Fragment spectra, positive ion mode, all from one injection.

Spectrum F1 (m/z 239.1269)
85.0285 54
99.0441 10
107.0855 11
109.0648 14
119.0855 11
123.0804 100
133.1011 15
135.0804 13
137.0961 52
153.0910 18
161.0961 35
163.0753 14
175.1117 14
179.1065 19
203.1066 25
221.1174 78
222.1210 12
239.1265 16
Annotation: Ion C13H19O4+, likely [M+H]+ of C13H18O4; structure open. (p = 0.76). Eluted at 2.2 min.

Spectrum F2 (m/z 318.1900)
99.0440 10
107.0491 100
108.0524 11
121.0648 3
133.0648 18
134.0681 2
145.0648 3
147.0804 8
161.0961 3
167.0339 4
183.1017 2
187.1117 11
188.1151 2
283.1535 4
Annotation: Ion C15H28NO6+, likely [M+NH4]+ of C15H24O6; structure open. (p = 0.73). Eluted at 2.2 min.

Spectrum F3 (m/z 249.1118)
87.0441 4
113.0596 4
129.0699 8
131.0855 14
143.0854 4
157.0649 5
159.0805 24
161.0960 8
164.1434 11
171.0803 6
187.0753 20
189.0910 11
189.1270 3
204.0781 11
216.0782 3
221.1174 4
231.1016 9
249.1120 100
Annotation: Composition C14H17O4+; not identified further. (p = 1.00). Eluted at 2.2 min.

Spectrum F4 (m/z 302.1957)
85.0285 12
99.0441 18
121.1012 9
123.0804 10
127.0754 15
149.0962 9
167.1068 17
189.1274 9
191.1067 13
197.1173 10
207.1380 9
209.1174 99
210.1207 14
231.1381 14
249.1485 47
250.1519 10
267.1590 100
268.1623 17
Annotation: Ion C15H28NO5+, likely [M+NH4]+ of C15H24O5; structure open. (p = 0.99). Eluted at 2.3 min.

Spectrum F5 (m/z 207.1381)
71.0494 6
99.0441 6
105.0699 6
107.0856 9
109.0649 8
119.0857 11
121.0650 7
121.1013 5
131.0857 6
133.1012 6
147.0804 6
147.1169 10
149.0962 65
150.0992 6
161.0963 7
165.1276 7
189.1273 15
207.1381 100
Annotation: Composition C13H19O2+; not identified further. (p = 1.00). Eluted at 2.3 min.

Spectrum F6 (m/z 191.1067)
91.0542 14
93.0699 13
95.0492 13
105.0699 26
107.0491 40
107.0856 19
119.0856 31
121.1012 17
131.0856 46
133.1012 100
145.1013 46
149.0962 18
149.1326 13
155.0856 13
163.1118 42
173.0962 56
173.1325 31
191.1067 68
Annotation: Composition C12H15O2+; not identified further. (p = 1.00). Eluted at 2.3 min.

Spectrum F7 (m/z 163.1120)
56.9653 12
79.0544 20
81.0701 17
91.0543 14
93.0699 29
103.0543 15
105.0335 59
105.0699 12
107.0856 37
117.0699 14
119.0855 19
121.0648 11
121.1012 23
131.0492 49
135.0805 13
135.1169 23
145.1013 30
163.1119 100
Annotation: Composition C11H15O+; not identified further. (p = 1.00). Eluted at 2.3 min.
Ranked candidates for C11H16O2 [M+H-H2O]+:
  0.04 Dihydroactinidiolide, CC1(C)CCCC2(C)OC(=O)C=C12
  0.04 3-hydroxy-3,7-dimethyl-2,3a,4,7a-tetrahydro-1H-inden-5-one, CC1=CC(=O)CC2C1CCC2(C)O
  0.03 CCC(O)C=CC=CC=CC(C)=O (in silico)
  0.89 not listed

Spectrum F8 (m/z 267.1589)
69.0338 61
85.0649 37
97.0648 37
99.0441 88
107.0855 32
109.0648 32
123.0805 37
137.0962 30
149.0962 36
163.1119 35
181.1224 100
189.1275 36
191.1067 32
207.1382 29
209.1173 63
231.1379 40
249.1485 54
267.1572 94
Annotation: Unassigned. Eluted at 2.3 min.

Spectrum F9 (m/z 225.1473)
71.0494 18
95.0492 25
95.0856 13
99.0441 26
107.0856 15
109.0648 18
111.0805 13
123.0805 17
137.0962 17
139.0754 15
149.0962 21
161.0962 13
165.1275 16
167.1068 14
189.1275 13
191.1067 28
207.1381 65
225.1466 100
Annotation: No annotation. Eluted at 2.4 min.

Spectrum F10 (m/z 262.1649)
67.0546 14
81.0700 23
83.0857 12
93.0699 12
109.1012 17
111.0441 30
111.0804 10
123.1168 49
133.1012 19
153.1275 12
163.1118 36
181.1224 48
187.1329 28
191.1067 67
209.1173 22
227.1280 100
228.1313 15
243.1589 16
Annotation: Ion C12H24NO5+, likely [M+NH4]+ of C12H20O5; structure open. (p = 0.96). Eluted at 2.4 min.
Ranked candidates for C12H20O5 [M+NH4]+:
  0.30 4-Oxododecanedioic acid, O=C(O)CCCCCCCC(=O)CCC(=O)O
  0.04 6-Oxododecanedioic acid, O=C(O)CCCCCC(=O)CCCCC(=O)O
  0.66 not listed

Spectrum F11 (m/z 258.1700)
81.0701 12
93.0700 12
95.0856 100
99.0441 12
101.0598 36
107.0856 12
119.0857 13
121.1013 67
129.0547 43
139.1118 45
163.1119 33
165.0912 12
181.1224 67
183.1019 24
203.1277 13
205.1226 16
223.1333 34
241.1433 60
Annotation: Composition C13H24NO4+; not identified further. (p = 1.00). Eluted at 2.4 min.

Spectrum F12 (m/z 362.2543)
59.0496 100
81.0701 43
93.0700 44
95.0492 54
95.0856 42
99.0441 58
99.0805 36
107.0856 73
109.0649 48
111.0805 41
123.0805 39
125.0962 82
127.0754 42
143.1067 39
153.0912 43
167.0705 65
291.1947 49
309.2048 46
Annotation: Ion C18H36NO6+, likely [M+NH4]+ of C18H32O6; structure open. (p = 0.99). Eluted at 2.4 min.
Ranked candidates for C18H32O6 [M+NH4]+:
  0.06 delta14-10-PhytoF, CCC(O)C=CC1OC(C(O)CCCCCCCC(=O)O)CC1O
  0.05 delta14-9-PhytoF, CCC(O)C=CC(O)C1CC(O)C(CCCCCCCC(=O)O)O1
  0.04 FA 18:2+4O, CCC(O)C1CC(O)C(C=CC(O)CCCCCCCC(=O)O)O1
  0.85 not listed

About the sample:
Sample origin: Homo sapiens
Acquired on: Q Exactive
Sample: extract: ethanol-water (9:1); method: C18 reverse phase, positive ESI, Q Exactive; material: oral cavity swab; time: day 8
